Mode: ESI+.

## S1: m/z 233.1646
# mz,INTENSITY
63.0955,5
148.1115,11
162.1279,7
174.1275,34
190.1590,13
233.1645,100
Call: Composition C14H21N2O+; not identified further. Confidence 0.99. RT = 8.5 min.
Peaks: 148.1115: C10H14N+ (loss of C4H7NO); 162.1279: C11H16N+ (loss of C3H5NO); 174.1275: C12H16N+ (loss of C2H5NO); 190.1590: C13H20N+ (loss of HNCO); 233.1645: precursor

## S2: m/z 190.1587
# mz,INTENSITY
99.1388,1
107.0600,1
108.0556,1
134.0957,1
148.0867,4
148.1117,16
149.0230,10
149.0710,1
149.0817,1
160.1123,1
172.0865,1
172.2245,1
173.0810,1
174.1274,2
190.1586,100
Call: Composition C13H20N+; not identified further. Confidence 1.00. RT = 8.9 min.
Peaks: 134.0957: C9H12N+ (loss of C4H8); 148.1117: C10H14N+ (loss of C3H6); 160.1123: C11H14N+ (loss of C2H6); 174.1274: C12H16N+ (loss of CH4); 190.1586: precursor

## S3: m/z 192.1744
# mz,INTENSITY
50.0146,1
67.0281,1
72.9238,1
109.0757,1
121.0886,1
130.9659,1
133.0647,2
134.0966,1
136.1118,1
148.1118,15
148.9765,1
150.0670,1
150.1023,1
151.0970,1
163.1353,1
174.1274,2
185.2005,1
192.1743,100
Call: Composition C13H22N+; not identified further. Confidence 1.00. RT = 9.0 min.
Peaks: 134.0966: C9H12N+ (loss of C4H10); 136.1118: C9H14N+ (loss of C4H8); 148.1118: C10H14N+ (loss of C3H8); 192.1743: precursor

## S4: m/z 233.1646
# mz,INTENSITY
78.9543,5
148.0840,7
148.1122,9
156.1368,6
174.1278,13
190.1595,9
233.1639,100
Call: Composition C14H21N2O+; not identified further. Confidence 0.99. RT = 9.1 min.
Peaks: 148.1122: C10H14N+ (loss of C4H7NO); 174.1278: C12H16N+ (loss of C2H5NO); 190.1595: C13H20N+ (loss of HNCO); 233.1639: precursor

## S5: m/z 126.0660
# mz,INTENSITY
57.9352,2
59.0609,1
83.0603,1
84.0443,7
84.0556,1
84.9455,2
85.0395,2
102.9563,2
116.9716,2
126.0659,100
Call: Composition C5H8N3O+; not identified further. Confidence 1.00. RT = 9.5 min.
Peaks: 59.0609: C2H7N2+ (loss of C3HNO); 83.0603: C4H7N2+ (loss of HNCO); 84.0443: C4H6NO+ (loss of CH2N2); 84.0556: C3H6N3+ (loss of C2H2O); 85.0395: C3H5N2O+ (loss of C2H3N); 126.0659: precursor

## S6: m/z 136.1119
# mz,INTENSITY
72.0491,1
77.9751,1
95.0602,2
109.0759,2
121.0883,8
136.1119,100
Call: Composition C9H14N+; not identified further. Confidence 1.00. RT = 11.7 min.
Peaks: 121.0883: C8H11N+•; 136.1119: precursor

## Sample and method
Organism: Rattus
Instrument: Q Exactive
Preparation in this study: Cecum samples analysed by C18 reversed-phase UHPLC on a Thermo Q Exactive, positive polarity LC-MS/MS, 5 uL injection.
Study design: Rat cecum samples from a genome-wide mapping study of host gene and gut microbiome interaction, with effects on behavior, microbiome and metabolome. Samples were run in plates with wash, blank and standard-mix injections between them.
This injection: method: C18 reversed-phase UHPLC, Q Exactive, positive mode; material: standard mix; run type: standard
Data set: SEED - Rat Cecum
Accession: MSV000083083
